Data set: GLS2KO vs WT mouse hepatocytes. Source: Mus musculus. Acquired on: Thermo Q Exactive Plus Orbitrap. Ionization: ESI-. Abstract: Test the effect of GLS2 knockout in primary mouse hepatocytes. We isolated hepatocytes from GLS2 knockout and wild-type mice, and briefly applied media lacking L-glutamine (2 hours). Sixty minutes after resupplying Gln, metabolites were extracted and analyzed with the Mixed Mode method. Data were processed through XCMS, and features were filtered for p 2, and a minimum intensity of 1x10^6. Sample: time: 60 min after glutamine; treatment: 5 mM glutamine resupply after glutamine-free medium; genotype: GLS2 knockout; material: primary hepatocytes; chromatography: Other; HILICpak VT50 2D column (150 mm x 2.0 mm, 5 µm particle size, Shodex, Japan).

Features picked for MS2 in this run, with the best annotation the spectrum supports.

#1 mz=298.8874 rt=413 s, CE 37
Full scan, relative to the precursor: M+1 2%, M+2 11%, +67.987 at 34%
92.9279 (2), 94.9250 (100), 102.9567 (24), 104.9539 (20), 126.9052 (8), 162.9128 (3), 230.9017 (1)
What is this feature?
No annotation.

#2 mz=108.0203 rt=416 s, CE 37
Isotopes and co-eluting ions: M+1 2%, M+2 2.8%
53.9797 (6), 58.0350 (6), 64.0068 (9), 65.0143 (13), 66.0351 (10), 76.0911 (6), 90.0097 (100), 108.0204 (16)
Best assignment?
C4H2N3O-; most likely C4H3N3O as [M-H]-. No structure assigned. Estimated probability 0.97.
Possible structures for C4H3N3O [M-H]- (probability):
2-[amino(hydroxy)methylidene]propanedinitrile, N#CC(C#N)=C(N)O, p=20%
N#CCC(C#N)=NO (in silico), p=11%
2-[(hydroxyamino)methylidene]propanedinitrile, N#CC(C#N)=CNO, p=7%
something else, p=62%

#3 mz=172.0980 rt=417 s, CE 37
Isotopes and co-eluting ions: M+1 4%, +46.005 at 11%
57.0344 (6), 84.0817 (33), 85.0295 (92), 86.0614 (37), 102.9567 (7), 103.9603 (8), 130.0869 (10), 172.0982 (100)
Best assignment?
Ion formula C8H14NO3-; adduct and structure open. Estimated probability 1.00.

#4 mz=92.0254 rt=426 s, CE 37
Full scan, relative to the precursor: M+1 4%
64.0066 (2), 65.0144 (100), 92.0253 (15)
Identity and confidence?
C4H2N3-; most likely C4H3N3 as [M-H]-. No structure assigned. Likely class: Organonitrogen compounds. Estimated probability 0.99.
Possible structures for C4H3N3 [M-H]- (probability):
2-(aminomethylidene)propanedinitrile, N#CC(C#N)=CN, p=29%
2-aminobut-2-enedinitrile, N#CC=C(N)C#N, p=5%
1H-pyrazole-4-carbonitrile, N#Cc1cn[nH]c1, p=4%
something else, p=62%

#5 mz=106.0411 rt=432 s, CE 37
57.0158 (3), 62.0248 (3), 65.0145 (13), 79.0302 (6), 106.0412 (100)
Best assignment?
C5H4N3-; most likely C5H5N3 as [M-H]-. No structure assigned. Estimated probability 0.95.
Possible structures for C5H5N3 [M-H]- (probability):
2-(1H-imidazol-5-yl)acetonitrile, N#CCc1cnc[nH]1, p=5%
5-methyl-1H-pyrazole-3-carbonitrile, Cc1cc(C#N)n[nH]1, p=3%
2,3,7-triazabicyclo[4.2.0]octa-1(8),4,6-triene, c1cc2ncc-2[nH][nH]1, p=3%
something else, p=89%

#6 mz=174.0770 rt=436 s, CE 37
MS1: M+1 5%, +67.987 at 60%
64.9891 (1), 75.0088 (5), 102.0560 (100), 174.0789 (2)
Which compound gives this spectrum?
C7H12NO4-; most likely C7H13NO4 as [M-H]-. No structure assigned. Likely class: Carboxylic acids and derivatives. Estimated probability 0.98.

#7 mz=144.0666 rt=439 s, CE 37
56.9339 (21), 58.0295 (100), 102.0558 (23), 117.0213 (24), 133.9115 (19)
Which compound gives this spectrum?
C6H10NO3-; most likely C6H11NO3 as [M-H]-. No structure assigned. Likely class: Carboxylic acids and derivatives. Estimated probability 0.97.
Possible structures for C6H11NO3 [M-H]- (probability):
4-acetamidobutanoate, CC(=O)NCCCC(=O)O, p=30%
3-acetamidobutanoic acid, CC(=O)NC(C)CC(=O)O, p=12%
2-acetamidobutanoic acid, CCC(NC(C)=O)C(=O)O, p=6%
something else, p=52%

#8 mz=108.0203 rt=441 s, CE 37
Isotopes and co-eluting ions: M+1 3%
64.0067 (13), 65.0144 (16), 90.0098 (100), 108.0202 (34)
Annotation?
C4H2N3O-; most likely C4H3N3O as [M-H]-. No structure assigned. Estimated probability 0.92.

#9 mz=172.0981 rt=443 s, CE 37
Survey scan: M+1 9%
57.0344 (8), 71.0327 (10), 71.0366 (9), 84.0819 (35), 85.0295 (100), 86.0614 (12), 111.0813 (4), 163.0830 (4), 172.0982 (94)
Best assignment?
C8H14NO3-; most likely C8H15NO3 as [M-H]-. No structure assigned. Estimated probability 0.98.
Possible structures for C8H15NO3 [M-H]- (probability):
CC(C)(C(=O)O)N1CCOCC1, p=32%
something else, p=68%

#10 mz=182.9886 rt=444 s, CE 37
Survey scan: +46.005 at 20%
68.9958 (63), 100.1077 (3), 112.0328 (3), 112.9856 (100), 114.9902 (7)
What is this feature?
Ion formula C3HF6O2-; adduct and structure open. Estimated probability 0.99.

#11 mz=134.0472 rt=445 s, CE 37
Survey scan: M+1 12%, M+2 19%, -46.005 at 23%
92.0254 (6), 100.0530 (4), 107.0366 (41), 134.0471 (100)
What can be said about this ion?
Ion formula C5H4N5-; adduct and structure open. Estimated probability 1.00.

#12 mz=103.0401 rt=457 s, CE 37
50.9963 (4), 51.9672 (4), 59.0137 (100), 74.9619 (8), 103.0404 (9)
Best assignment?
Ion formula C4H7O3-; adduct and structure open. Estimated probability 1.00.

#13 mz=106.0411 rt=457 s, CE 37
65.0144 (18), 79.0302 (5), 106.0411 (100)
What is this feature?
C5H4N3-; most likely C5H5N3 as [M-H]-. No structure assigned. Estimated probability 0.99.

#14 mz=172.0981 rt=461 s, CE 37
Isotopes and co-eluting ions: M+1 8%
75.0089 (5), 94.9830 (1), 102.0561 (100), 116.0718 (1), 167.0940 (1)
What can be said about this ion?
C8H14NO3-; most likely C8H15NO3 as [M-H]-. No structure assigned. Likely class: Carboxylic acids and derivatives. Estimated probability 0.98.

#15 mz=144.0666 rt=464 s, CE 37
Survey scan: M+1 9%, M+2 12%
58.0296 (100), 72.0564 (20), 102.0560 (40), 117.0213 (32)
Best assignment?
C6H10NO3-; most likely C6H11NO3 as [M-H]-. No structure assigned. Likely class: Carboxylic acids and derivatives. Estimated probability 0.99.
Possible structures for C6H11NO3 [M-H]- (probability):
4-acetamidobutanoate, CC(=O)NCCCC(=O)O, p=31%
3-acetamidobutanoic acid, CC(=O)NC(C)CC(=O)O, p=12%
2-acetamidobutanoic acid, CCC(NC(C)=O)C(=O)O, p=6%
something else, p=51%

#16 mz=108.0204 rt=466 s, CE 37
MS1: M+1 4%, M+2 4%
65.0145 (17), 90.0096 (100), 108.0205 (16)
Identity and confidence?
C4H2N3O-; most likely C4H3N3O as [M-H]-. No structure assigned. Estimated probability 0.98.
Possible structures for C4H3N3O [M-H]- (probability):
2-[amino(hydroxy)methylidene]propanedinitrile, N#CC(C#N)=C(N)O, p=20%
N#CCC(C#N)=NO (in silico), p=11%
2-[(hydroxyamino)methylidene]propanedinitrile, N#CC(C#N)=CNO, p=7%
something else, p=62%

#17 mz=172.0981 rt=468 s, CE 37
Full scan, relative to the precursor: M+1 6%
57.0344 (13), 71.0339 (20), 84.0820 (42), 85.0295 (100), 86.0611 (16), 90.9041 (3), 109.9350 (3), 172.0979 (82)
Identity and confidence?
C8H14NO3-; most likely C8H15NO3 as [M-H]-. No structure assigned. Estimated probability 0.98.
Possible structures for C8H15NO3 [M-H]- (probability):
CC(C)(C(=O)O)N1CCOCC1, p=33%
something else, p=67%

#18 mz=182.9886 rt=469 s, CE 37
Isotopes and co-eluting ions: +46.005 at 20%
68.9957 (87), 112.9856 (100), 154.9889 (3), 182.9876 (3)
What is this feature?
Ion formula C3HF6O2-; adduct and structure open. Estimated probability 0.98.

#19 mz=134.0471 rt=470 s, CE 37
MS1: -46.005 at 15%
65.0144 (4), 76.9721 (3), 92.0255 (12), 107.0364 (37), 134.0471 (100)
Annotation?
Ion formula C5H4N5-; adduct and structure open. Estimated probability 1.00.

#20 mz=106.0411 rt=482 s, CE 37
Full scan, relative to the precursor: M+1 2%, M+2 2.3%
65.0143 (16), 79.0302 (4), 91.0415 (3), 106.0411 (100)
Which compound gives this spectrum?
C5H4N3-; most likely C5H5N3 as [M-H]-. No structure assigned. Estimated probability 0.95.
Possible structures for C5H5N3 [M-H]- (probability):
5H-imidazo[1,2-b]pyrazole, c1cn2[nH]ccc2n1, p=7%
5-methyl-1H-pyrazole-3-carbonitrile, Cc1cc(C#N)n[nH]1, p=4%
2-(methyliminomethyl)propanedinitrile, CN=CC(C#N)C#N, p=3%
something else, p=86%

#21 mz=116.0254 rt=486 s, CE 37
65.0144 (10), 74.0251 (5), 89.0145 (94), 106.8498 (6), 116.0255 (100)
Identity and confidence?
C6H2N3-; most likely C6H3N3 as [M-H]-. No structure assigned. Estimated probability 0.98.
Possible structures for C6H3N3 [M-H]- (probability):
prop-1-ene-1,1,3-tricarbonitrile, N#CCC=C(C#N)C#N, p=10%
1H-pyrrole-3,4-dicarbonitrile, N#Cc1c[nH]cc1C#N, p=4%
1H-pyrrole-2,3-dicarbonitrile, N#Cc1cc[nH]c1C#N, p=3%
something else, p=83%

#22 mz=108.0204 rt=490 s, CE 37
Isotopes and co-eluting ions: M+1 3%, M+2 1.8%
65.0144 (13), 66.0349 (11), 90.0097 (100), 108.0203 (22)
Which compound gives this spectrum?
C4H2N3O-; most likely C4H3N3O as [M-H]-. No structure assigned. Estimated probability 0.98.
Possible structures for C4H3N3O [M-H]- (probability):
2-[amino(hydroxy)methylidene]propanedinitrile, N#CC(C#N)=C(N)O, p=20%
N#CCC(C#N)=NO (in silico), p=11%
2-[(hydroxyamino)methylidene]propanedinitrile, N#CC(C#N)=CNO, p=7%
something else, p=62%
